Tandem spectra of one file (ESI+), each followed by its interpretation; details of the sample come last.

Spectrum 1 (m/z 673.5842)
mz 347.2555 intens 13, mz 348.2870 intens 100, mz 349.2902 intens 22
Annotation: The ion is C40H78N2NaO4+. Eluted at 662 s.

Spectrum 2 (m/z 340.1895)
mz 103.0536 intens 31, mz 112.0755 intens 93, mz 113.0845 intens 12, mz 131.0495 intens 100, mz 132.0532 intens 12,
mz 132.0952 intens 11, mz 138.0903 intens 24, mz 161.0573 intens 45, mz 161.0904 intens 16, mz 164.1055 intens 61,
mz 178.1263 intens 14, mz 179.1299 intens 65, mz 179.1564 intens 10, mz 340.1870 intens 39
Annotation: The ion is C21H26NO3+. Likely class: Benzodioxoles. Eluted at 554 s.
Annotated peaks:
- 340.1870 precursor
- 164.1055 C10H14NO+
- 161.0573 C10H9O2+
- 138.0903 C8H12NO+
- 131.0495 C9H7O+
- 112.0755 C6H10NO+
- 103.0536 C8H7+

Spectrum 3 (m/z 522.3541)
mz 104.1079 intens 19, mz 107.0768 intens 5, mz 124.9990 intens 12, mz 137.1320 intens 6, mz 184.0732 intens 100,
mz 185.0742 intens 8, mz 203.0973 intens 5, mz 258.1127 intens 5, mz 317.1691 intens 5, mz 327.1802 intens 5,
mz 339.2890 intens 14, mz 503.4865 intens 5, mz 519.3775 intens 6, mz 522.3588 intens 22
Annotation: The ion is C26H53NO7P+. Likely class: Glycerophospholipids. Eluted at 566 s.
Annotated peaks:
- 522.3588 precursor
- 339.2890 C21H39O3+
- 317.1691 C12H30O7P+
- 137.1320 C10H17+
- 124.9990 C2H6O4P+
- 104.1079 C5H14NO+

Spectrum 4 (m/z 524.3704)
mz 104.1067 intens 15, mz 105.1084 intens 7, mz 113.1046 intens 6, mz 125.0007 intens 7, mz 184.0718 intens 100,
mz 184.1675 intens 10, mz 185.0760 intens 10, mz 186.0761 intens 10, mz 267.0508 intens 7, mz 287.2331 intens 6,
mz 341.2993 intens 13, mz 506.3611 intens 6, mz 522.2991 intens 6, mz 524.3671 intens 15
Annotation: The ion is C26H55NO7P+. Likely class: Glycerophospholipids. Eluted at 609 s.
Annotated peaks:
- 524.3671 precursor
- 506.3611 C26H53NO6P+
- 287.2331 C20H31O+
- 184.1675 C11H22NO+
- 184.0718 C5H15NO4P+
- 125.0007 C2H6O4P+
- 104.1067 C5H14NO+

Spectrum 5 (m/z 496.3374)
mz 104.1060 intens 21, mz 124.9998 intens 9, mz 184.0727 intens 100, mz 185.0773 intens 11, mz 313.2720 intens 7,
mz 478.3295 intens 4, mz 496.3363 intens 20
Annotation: The ion is C24H51NO7P+. Likely class: Glycerophospholipids. Eluted at 546 s.
Annotated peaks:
- 496.3363 precursor
- 478.3295 C24H49NO6P+
- 313.2720 C19H37O3+
- 184.0727 C5H15NO4P+
- 124.9998 C2H6O4P+
- 104.1060 C5H14NO+

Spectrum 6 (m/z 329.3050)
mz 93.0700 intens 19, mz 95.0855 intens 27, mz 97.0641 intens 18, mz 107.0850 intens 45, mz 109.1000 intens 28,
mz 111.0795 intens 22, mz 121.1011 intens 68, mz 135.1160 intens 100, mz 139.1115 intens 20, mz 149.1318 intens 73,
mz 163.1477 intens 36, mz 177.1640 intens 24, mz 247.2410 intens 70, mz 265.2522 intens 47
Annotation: Ion C20H41O3+, likely [M+H]+ of C20H40O3; structure open. Likely class: Fatty Acyls. Eluted at 741 s.
Possible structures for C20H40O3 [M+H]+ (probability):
- ethyl 18-hydroxyoctadecanoate, CCOC(=O)CCCCCCCCCCCCCCCCCO (0.08)
- ethyl 12-hydroxyoctadecanoate, CCCCCCC(O)CCCCCCCCCCC(=O)OCC (0.06)
- ethyl 10-hydroxyoctadecanoate, CCCCCCCCC(O)CCCCCCCCC(=O)OCC (0.04)
- not listed (0.82)
Annotated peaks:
- 265.2522 C18H33O+
- 247.2410 C18H31+
- 177.1640 C13H21+
- 163.1477 C12H19+
- 149.1318 C11H17+
- 139.1115 C9H15O+
- 135.1160 C10H15+
- 121.1011 C9H13+
- 111.0795 C7H11O+
- 109.1000 C8H13+
- 107.0850 C8H11+
- 97.0641 C6H9O+
- 95.0855 C7H11+
- 93.0700 C7H9+

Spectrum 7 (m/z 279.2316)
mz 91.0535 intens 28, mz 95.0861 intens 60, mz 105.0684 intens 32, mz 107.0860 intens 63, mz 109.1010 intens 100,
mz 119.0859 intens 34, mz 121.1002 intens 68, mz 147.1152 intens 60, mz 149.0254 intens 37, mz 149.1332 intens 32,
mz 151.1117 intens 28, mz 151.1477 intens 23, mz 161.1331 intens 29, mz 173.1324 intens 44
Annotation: The ion is C18H31O2+. Eluted at 567 s.
Annotated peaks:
- 161.1331 C12H17+
- 151.1477 C11H19+
- 151.1117 C10H15O+
- 149.1332 C11H17+
- 147.1152 C11H15+
- 121.1002 C9H13+
- 119.0859 C9H11+
- 109.1010 C8H13+
- 107.0860 C8H11+
- 105.0684 C8H9+
- 95.0861 C7H11+
- 91.0535 C7H7+

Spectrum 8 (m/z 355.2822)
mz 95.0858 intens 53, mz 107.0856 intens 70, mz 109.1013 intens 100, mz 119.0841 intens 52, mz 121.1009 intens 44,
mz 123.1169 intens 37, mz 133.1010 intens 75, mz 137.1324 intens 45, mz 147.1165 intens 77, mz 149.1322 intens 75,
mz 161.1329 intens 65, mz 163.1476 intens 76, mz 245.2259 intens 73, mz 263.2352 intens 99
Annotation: Ion C21H39O4+, likely [M+H]+ of C21H38O4; structure open. Likely class: Fatty Acyls. Eluted at 658 s.
Annotated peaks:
- 263.2352 C18H31O+
- 245.2259 C18H29+
- 163.1476 C12H19+
- 161.1329 C12H17+
- 149.1322 C11H17+
- 147.1165 C11H15+
- 137.1324 C10H17+
- 133.1010 C10H13+
- 123.1169 C9H15+
- 121.1009 C9H13+
- 119.0841 C9H11+
- 109.1013 C8H13+
- 107.0856 C8H11+
- 95.0858 C7H11+

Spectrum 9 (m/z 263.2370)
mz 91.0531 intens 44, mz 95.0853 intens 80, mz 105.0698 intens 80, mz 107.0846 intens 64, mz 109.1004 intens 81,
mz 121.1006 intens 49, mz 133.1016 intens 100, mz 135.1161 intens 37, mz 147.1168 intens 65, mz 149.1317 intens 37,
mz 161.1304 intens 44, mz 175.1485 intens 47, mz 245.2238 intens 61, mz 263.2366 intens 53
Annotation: The ion is C18H31O+. Eluted at 577 s.
Annotated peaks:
- 263.2366 precursor
- 245.2238 C18H29+
- 175.1485 C13H19+
- 161.1304 C12H17+
- 149.1317 C11H17+
- 147.1168 C11H15+
- 135.1161 C10H15+
- 133.1016 C10H13+
- 121.1006 C9H13+
- 109.1004 C8H13+
- 107.0846 C8H11+
- 105.0698 C8H9+
- 95.0853 C7H11+
- 91.0531 C7H7+

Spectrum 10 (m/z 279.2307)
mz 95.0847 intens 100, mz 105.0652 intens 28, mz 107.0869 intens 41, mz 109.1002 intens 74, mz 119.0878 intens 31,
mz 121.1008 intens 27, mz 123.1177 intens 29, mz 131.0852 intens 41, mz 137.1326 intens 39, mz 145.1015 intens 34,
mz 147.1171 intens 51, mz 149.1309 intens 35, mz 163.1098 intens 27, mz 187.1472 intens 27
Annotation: The ion is C18H31O2+. Eluted at 535 s.
Annotated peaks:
- 163.1098 C11H15O+
- 149.1309 C11H17+
- 147.1171 C11H15+
- 145.1015 C11H13+
- 137.1326 C10H17+
- 131.0852 C10H11+
- 123.1177 C9H15+
- 121.1008 C9H13+
- 109.1002 C8H13+
- 107.0869 C8H11+
- 95.0847 C7H11+

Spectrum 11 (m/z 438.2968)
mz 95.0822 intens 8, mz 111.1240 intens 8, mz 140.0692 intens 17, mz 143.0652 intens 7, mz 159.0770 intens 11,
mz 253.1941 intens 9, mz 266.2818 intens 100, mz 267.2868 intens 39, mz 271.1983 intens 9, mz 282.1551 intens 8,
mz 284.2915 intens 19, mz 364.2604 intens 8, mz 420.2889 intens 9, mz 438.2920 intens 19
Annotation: The ion is C21H45NO6P+. Eluted at 561 s.
Annotated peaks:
- 438.2920 precursor
- 420.2889 C21H43NO5P+
- 364.2604 C18H39NO4P+
- 284.2915 C18H38NO+
- 266.2818 C18H36N+
- 253.1941 C12H30O3P+
- 140.0692 C7H10NO2+

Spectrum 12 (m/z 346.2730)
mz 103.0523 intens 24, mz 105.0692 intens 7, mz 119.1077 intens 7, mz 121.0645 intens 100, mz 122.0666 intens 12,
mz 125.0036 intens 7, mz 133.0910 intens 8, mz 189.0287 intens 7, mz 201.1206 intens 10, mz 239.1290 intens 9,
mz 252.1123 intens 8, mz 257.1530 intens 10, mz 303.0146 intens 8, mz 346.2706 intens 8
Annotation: The ion is C22H36NO2+. Eluted at 601 s.
Annotated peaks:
- 346.2706 precursor
- 121.0645 C8H9O+
- 119.1077 C6H15O2+
- 105.0692 C8H9+
- 103.0523 C8H7+

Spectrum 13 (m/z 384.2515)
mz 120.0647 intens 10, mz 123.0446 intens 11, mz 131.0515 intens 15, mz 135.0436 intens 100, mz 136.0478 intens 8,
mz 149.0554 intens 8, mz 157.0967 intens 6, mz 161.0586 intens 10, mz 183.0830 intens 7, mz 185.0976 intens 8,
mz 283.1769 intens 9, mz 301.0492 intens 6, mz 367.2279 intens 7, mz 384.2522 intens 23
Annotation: The ion is C24H34NO3+. Likely class: Benzodioxoles. Eluted at 653 s.
Annotated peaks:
- 384.2522 precursor
- 367.2279 C24H31O3+
- 185.0976 C13H13O+
- 161.0586 C10H9O2+
- 135.0436 C8H7O2+
- 123.0446 C7H7O2+
- 120.0647 C4H10NO3+

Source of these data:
Organisms in the study include: Homo sapiens, Rattus norvegicus
Acquired on: maXis
Preparation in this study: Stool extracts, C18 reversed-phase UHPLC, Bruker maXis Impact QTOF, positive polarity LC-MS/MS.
Material: stool
Method: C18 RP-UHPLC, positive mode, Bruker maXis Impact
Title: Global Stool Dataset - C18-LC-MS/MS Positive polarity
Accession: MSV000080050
